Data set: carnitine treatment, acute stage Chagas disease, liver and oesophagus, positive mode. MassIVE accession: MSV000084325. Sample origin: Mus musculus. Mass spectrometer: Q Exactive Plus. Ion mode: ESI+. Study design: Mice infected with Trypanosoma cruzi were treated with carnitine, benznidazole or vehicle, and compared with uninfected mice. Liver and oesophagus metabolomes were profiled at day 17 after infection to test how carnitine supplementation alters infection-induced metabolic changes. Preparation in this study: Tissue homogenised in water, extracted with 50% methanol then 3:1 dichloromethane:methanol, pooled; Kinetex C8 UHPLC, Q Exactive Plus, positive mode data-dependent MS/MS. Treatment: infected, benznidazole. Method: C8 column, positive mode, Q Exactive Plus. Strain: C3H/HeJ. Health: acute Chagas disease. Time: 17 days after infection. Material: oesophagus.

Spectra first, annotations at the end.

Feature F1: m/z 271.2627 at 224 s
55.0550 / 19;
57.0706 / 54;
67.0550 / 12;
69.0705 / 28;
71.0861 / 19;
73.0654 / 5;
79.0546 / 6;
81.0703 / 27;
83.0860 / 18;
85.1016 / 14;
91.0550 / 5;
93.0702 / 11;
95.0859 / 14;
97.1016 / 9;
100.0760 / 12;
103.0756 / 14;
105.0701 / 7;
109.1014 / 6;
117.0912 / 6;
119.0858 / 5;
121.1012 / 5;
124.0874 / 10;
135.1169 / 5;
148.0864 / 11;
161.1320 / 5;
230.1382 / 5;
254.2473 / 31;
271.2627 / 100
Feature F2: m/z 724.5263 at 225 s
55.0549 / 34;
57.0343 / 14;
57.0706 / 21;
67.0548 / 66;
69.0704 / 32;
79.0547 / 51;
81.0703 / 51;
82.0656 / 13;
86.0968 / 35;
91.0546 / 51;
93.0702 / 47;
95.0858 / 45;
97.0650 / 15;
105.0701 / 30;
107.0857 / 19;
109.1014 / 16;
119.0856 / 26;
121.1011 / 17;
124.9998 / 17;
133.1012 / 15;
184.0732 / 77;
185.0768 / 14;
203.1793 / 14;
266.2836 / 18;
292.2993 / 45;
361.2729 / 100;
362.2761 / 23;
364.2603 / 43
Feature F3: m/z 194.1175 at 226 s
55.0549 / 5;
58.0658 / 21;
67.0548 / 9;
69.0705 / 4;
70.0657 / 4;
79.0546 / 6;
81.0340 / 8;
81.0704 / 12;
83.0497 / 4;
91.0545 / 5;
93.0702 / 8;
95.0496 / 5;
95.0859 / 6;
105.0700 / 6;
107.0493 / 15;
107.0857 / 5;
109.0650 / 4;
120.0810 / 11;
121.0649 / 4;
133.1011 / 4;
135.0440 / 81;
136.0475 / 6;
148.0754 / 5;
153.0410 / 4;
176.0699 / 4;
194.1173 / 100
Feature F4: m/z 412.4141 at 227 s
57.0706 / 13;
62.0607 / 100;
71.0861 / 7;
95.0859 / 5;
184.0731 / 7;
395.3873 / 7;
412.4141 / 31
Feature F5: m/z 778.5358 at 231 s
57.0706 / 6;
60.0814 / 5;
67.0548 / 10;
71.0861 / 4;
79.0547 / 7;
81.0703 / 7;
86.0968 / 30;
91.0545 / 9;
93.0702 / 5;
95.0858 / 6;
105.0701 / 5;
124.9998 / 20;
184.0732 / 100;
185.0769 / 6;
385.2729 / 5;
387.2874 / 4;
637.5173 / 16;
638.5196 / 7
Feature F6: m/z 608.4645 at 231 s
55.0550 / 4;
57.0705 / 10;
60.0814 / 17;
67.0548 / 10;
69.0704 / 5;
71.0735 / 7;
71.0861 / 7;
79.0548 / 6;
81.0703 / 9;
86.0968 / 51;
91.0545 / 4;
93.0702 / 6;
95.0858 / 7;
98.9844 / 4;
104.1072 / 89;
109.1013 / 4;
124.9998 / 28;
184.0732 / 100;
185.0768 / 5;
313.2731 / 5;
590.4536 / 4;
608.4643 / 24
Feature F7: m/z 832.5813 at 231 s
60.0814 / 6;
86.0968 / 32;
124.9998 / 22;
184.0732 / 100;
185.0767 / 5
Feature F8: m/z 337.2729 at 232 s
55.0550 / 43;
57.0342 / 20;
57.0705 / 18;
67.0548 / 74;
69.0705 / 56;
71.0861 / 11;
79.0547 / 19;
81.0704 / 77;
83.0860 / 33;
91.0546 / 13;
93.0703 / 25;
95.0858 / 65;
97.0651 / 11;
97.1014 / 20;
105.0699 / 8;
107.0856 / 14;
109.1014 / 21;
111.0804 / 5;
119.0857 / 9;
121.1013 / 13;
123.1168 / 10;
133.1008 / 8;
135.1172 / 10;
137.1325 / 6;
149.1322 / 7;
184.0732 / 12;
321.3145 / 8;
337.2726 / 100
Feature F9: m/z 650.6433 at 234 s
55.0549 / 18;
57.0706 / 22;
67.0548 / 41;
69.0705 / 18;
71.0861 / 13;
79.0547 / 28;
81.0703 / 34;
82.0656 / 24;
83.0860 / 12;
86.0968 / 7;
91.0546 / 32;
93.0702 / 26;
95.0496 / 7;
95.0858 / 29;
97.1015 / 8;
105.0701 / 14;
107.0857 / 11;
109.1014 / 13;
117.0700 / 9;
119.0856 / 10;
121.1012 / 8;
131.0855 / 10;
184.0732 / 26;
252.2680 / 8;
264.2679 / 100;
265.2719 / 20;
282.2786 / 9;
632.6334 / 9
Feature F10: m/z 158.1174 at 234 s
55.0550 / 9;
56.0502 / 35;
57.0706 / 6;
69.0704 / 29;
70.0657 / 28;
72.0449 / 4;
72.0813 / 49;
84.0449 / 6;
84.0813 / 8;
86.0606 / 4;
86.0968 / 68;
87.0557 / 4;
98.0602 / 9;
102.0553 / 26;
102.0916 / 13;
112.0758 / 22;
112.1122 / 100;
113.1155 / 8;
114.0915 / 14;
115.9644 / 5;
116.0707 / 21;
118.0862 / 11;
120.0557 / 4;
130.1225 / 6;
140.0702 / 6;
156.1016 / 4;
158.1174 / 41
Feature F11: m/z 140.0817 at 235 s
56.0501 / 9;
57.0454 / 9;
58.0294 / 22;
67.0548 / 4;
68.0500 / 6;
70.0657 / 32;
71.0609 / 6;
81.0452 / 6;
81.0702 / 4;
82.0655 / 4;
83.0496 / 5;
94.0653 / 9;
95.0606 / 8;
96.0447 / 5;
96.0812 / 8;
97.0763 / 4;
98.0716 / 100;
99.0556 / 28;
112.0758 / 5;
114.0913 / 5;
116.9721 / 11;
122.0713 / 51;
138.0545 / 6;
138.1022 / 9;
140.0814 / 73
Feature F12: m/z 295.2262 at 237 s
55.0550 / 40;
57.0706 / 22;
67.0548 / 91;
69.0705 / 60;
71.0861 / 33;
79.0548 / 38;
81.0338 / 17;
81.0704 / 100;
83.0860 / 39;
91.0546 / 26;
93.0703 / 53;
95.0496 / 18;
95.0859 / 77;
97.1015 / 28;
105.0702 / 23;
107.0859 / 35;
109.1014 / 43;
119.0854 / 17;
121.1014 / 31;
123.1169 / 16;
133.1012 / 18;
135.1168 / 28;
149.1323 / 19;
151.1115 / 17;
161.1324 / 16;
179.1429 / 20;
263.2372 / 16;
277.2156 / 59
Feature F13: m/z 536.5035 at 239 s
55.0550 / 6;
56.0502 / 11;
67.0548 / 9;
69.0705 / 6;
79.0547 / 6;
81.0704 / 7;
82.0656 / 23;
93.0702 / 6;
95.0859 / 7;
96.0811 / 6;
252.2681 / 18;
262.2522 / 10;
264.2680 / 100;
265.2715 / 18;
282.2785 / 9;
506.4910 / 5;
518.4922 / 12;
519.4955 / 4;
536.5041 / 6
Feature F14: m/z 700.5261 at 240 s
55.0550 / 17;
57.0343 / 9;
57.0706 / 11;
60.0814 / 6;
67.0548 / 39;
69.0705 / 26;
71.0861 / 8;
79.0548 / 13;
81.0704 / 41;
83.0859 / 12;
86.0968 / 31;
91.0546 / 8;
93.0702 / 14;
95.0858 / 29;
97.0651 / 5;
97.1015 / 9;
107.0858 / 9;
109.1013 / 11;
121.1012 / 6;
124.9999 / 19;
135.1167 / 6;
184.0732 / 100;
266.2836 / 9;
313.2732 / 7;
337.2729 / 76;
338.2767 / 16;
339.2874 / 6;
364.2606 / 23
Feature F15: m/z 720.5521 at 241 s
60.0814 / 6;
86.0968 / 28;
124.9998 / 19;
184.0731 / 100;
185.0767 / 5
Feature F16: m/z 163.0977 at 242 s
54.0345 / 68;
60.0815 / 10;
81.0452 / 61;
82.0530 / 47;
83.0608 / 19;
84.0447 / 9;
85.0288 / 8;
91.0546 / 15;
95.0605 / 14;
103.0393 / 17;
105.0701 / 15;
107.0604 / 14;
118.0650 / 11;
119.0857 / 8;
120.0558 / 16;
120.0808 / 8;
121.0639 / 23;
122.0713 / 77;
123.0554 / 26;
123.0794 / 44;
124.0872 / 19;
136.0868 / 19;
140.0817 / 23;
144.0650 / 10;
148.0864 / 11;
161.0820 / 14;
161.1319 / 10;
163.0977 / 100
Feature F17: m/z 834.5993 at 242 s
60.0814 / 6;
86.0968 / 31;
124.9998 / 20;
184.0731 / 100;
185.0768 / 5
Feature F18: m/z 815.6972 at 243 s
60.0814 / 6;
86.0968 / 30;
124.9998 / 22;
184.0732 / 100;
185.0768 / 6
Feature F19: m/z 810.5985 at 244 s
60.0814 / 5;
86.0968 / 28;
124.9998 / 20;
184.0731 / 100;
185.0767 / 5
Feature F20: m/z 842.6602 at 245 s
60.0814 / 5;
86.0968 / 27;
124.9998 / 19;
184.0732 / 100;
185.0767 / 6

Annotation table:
F1 (271.2627): Ion C17H35O2+, likely [M+H]+ of C17H34O2; structure open. (p = 1.00).
Ranked candidates for C17H34O2 [M+H]+: FA 17:0, CCCCCCCCCCCCCCCCC(=O)O: 0.18; 2,13-dimethylpentadecanoic acid, CCC(C)CCCCCCCCCCC(C)C(=O)O: 0.04; 2,6,10-trimethyltetradecanoic acid, CCCCC(C)CCCC(C)CCCC(C)C(=O)O: 0.03; not listed: 0.75
Annotated peaks: 55.0550 = C4H7+; 57.0706 = C4H9+; 67.0550 = C5H7+; 69.0705 = C5H9+; 71.0861 = C5H11+; 73.0654 = C4H9O+; 79.0546 = C6H7+; 81.0703 = C6H9+; 83.0860 = C6H11+; 85.1016 = C6H13+; 93.0702 = C7H9+; 95.0859 = C7H11+; 97.1016 = C7H13+; 103.0756 = C5H11O2+; 109.1014 = C8H13+; 117.0912 = C6H13O2+; 135.1169 = C10H15+; 271.2627 = C17H35O2+ precursor
F2 (724.5263): The ion is C41H75NO7P+. Likely class: Glycerophospholipids.
Annotated peaks: 55.0549 = C4H7+; 57.0343 = C3H5O+; 57.0706 = C4H9+; 67.0548 = C5H7+; 69.0704 = C5H9+; 79.0547 = C6H7+; 81.0703 = C6H9+; 82.0656 = C5H8N+; 86.0968 = C5H12N+; 91.0546 = C7H7+; 93.0702 = C7H9+; 95.0858 = C7H11+; 97.0650 = C6H9O+; 105.0701 = C8H9+; 107.0857 = C8H11+; 109.1014 = C8H13+; 119.0856 = C9H11+; 124.9998 = C2H6O4P+; 133.1012 = C10H13+; 184.0732 = C5H15NO4P+; 203.1793 = C15H23+; 266.2836 = C18H36N+; 292.2993 = C20H38N+; 361.2729 = C23H37O3+; 364.2603 = C18H39NO4P+
F3 (194.1175): The ion is C11H16NO2+.
Annotated peaks: 55.0549 = C4H7+; 58.0658 = C3H8N+; 67.0548 = C5H7+; 69.0705 = C5H9+; 70.0657 = C4H8N+; 79.0546 = C6H7+; 81.0340 = C5H5O+; 81.0704 = C6H9+; 83.0497 = C5H7O+; 91.0545 = C7H7+; 93.0702 = C7H9+; 95.0496 = C6H7O+; 95.0859 = C7H11+; 105.0700 = C8H9+; 107.0493 = C7H7O+; 107.0857 = C8H11+; 109.0650 = C7H9O+; 120.0810 = C8H10N+; 121.0649 = C8H9O+; 133.1011 = C10H13+; 135.0440 = C8H7O2+; 148.0754 = C9H10NO+; 194.1173 = C11H16NO2+ precursor
F4 (412.4141): Lipid: NAE 24:0 (C26H53NO2, [M+H]+).
Annotated peaks: 57.0706 = C4H9+; 62.0607 = C2H8NO+; 71.0861 = C5H11+; 95.0859 = C7H11+; 412.4141 = C26H54NO2+ precursor
F5 (778.5358): The ion is C42H78NNaO8P+. Likely class: Glycerophospholipids. This ion alone may not settle the call. (p = 0.95).
Annotated peaks: 57.0706 = C4H9+; 60.0814 = C3H10N+; 67.0548 = C5H7+; 71.0861 = C5H11+; 79.0547 = C6H7+; 81.0703 = C6H9+; 86.0968 = C5H12N+; 91.0545 = C7H7+; 93.0702 = C7H9+; 95.0858 = C7H11+; 105.0701 = C8H9+; 387.2874 = C23H40NaO3+; 637.5173 = C40H70NaO4+
F6 (608.4645): [M+H]+ of LPC 24:0, C32H66NO7P (rule-based lipid annotation).
Annotated peaks: 55.0550 = C4H7+; 57.0705 = C4H9+; 60.0814 = C3H10N+; 67.0548 = C5H7+; 69.0704 = C5H9+; 71.0861 = C5H11+; 79.0548 = C6H7+; 81.0703 = C6H9+; 86.0968 = C5H12N+; 91.0545 = C7H7+; 93.0702 = C7H9+; 95.0858 = C7H11+; 98.9844 = H4O4P+; 104.1072 = C5H14NO+; 109.1013 = C8H13+; 124.9998 = C2H6O4P+; 184.0732 = C5H15NO4P+; 313.2731 = C19H37O3+; 590.4536 = C32H65NO6P+; 608.4643 = C32H67NO7P+ precursor
F7 (832.5813): The ion is C46H84NNaO8P+. Likely class: Glycerophospholipids. This ion alone may not settle the call.
Annotated peaks: 60.0814 = C3H10N+; 86.0968 = C5H12N+
F8 (337.2729): The ion is C21H37O3+.
Annotated peaks: 55.0550 = C4H7+; 57.0342 = C3H5O+; 57.0705 = C4H9+; 67.0548 = C5H7+; 69.0705 = C5H9+; 71.0861 = C5H11+; 79.0547 = C6H7+; 81.0704 = C6H9+; 83.0860 = C6H11+; 91.0546 = C7H7+; 93.0703 = C7H9+; 95.0858 = C7H11+; 97.0651 = C6H9O+; 97.1014 = C7H13+; 105.0699 = C8H9+; 107.0856 = C8H11+; 109.1014 = C8H13+; 111.0804 = C7H11O+; 119.0857 = C9H11+; 123.1168 = C9H15+; 133.1008 = C10H13+; 135.1172 = C10H15+; 137.1325 = C10H17+; 149.1322 = C11H17+; 337.2726 = C21H37O3+ precursor
F9 (650.6433): [M+H]+ of Cer 18:1;O2/24:0, C42H83NO3 (rule-based lipid annotation).
Annotated peaks: 55.0549 = C4H7+; 57.0706 = C4H9+; 67.0548 = C5H7+; 69.0705 = C5H9+; 71.0861 = C5H11+; 79.0547 = C6H7+; 81.0703 = C6H9+; 82.0656 = C5H8N+; 83.0860 = C6H11+; 91.0546 = C7H7+; 93.0702 = C7H9+; 95.0496 = C6H7O+; 95.0858 = C7H11+; 97.1015 = C7H13+; 105.0701 = C8H9+; 107.0857 = C8H11+; 109.1014 = C8H13+; 117.0700 = C9H9+; 119.0856 = C9H11+; 131.0855 = C10H11+; 252.2680 = C17H34N+; 264.2679 = C18H34N+; 282.2786 = C18H36NO+; 632.6334 = C42H82NO2+
F10 (158.1174): Ion C8H16NO2+, likely [M+H]+ of C8H15NO2; structure open.
Ranked candidates for C8H15NO2 [M+H]+: 2-(ethenylamino)-4-methylpentanoic acid, C=CNC(CC(C)C)C(=O)O: 0.13; 2-methyl-4-(2-methylpropyl)-1,3-oxazolidin-5-one, CC(C)CC1NC(C)OC1=O: 0.04; not listed: 0.83
Annotated peaks: 55.0550 = C4H7+; 56.0502 = C3H6N+; 57.0706 = C4H9+; 69.0704 = C5H9+; 70.0657 = C4H8N+; 72.0449 = C3H6NO+; 72.0813 = C4H10N+; 84.0449 = C4H6NO+; 84.0813 = C5H10N+; 86.0606 = C4H8NO+; 86.0968 = C5H12N+; 98.0602 = C5H8NO+; 102.0553 = C4H8NO2+; 102.0916 = C5H12NO+; 112.0758 = C6H10NO+; 112.1122 = C7H14N+; 114.0915 = C6H12NO+; 116.0707 = C5H10NO2+; 118.0862 = C5H12NO2+; 130.1225 = C7H16NO+; 158.1174 = C8H16NO2+ precursor
F11 (140.0817): Ion C6H10N3O+, likely [M+H]+ of C6H9N3O; structure open.
Annotated peaks: 56.0501 = C3H6N+; 57.0454 = C2H5N2+; 58.0294 = C2H4NO+; 67.0548 = C5H7+; 68.0500 = C4H6N+; 70.0657 = C4H8N+; 71.0609 = C3H7N2+; 81.0452 = C4H5N2+; 82.0655 = C5H8N+; 83.0496 = C5H7O+; 95.0606 = C5H7N2+; 96.0447 = C5H6NO+; 97.0763 = C5H9N2+; 98.0716 = C4H8N3+; 99.0556 = C4H7N2O+; 122.0713 = C6H8N3+; 140.0814 = C6H10N3O+ precursor
F12 (295.2262): The ion is C18H31O3+. (p = 1.00).
Annotated peaks: 55.0550 = C4H7+; 57.0706 = C4H9+; 67.0548 = C5H7+; 69.0705 = C5H9+; 71.0861 = C5H11+; 79.0548 = C6H7+; 81.0338 = C5H5O+; 81.0704 = C6H9+; 83.0860 = C6H11+; 91.0546 = C7H7+; 93.0703 = C7H9+; 95.0496 = C6H7O+; 95.0859 = C7H11+; 97.1015 = C7H13+; 105.0702 = C8H9+; 107.0859 = C8H11+; 109.1014 = C8H13+; 119.0854 = C9H11+; 123.1169 = C9H15+; 133.1012 = C10H13+; 135.1168 = C10H15+; 149.1323 = C11H17+; 151.1115 = C10H15O+; 161.1324 = C12H17+; 179.1429 = C12H19O+; 277.2156 = C18H29O2+
F13 (536.5035): Cer 18:1;O2/16:1, C34H65NO3, [M+H]+; ceramide by its class-specific fragments. Double-bond positions are not determined.
Annotated peaks: 55.0550 = C4H7+; 56.0502 = C3H6N+; 67.0548 = C5H7+; 69.0705 = C5H9+; 79.0547 = C6H7+; 81.0704 = C6H9+; 82.0656 = C5H8N+; 93.0702 = C7H9+; 95.0859 = C7H11+; 96.0811 = C6H10N+; 252.2681 = C17H34N+; 264.2680 = C18H34N+; 282.2785 = C18H36NO+; 518.4922 = C34H64NO2+; 536.5041 = C34H66NO3+ precursor
F14 (700.5261): The ion is C39H75NO7P+. Likely class: Glycerophospholipids. (p = 1.00).
Annotated peaks: 55.0550 = C4H7+; 57.0343 = C3H5O+; 57.0706 = C4H9+; 60.0814 = C3H10N+; 67.0548 = C5H7+; 69.0705 = C5H9+; 71.0861 = C5H11+; 79.0548 = C6H7+; 81.0704 = C6H9+; 83.0859 = C6H11+; 86.0968 = C5H12N+; 91.0546 = C7H7+; 93.0702 = C7H9+; 95.0858 = C7H11+; 97.0651 = C6H9O+; 97.1015 = C7H13+; 107.0858 = C8H11+; 109.1013 = C8H13+; 124.9999 = C2H6O4P+; 135.1167 = C10H15+; 184.0732 = C5H15NO4P+; 266.2836 = C18H36N+; 313.2732 = C19H37O3+; 337.2729 = C21H37O3+; 364.2606 = C18H39NO4P+
F15 (720.5521): Fragments are those of a phosphatidylcholine. Mass fits PC 31:0, C39H78NO8P, as [M+H]+.
Annotated peaks: 60.0814 = C3H10N+; 86.0968 = C5H12N+; 124.9998 = C2H6O4P+; 184.0731 = C5H15NO4P+
F16 (163.0977): The ion is C8H11N4+. (p = 1.00).
Annotated peaks: 54.0345 = C3H4N+; 81.0452 = C4H5N2+; 83.0608 = C4H7N2+; 95.0605 = C5H7N2+; 107.0604 = C6H7N2+; 120.0558 = C6H6N3+; 121.0639 = C6H7N3+•; 122.0713 = C6H8N3+; 123.0794 = C6H9N3+•; 124.0872 = C6H10N3+; 136.0868 = C7H10N3+; 163.0977 = C8H11N4+ precursor
F17 (834.5993): Level 3: PC 40:6 | C48H84NO8P | [M+H]+.
Annotated peaks: 60.0814 = C3H10N+; 86.0968 = C5H12N+; 124.9998 = C2H6O4P+; 184.0731 = C5H15NO4P+
F18 (815.6972): Fragments are those of a sphingomyelin. Mass fits SM 42:1;O2, C47H95N2O6P, as [M+H]+.
Annotated peaks: 60.0814 = C3H10N+; 86.0968 = C5H12N+; 124.9998 = C2H6O4P+; 184.0732 = C5H15NO4P+
F19 (810.5985): phosphatidylcholine; PC 38:4; C46H84NO8P; [M+H]+.
Annotated peaks: 60.0814 = C3H10N+; 86.0968 = C5H12N+; 124.9998 = C2H6O4P+; 184.0731 = C5H15NO4P+
F20 (842.6602): phosphatidylcholine; PC 40:2; C48H92NO8P; [M+H]+.
Annotated peaks: 60.0814 = C3H10N+; 86.0968 = C5H12N+; 124.9998 = C2H6O4P+; 184.0732 = C5H15NO4P+
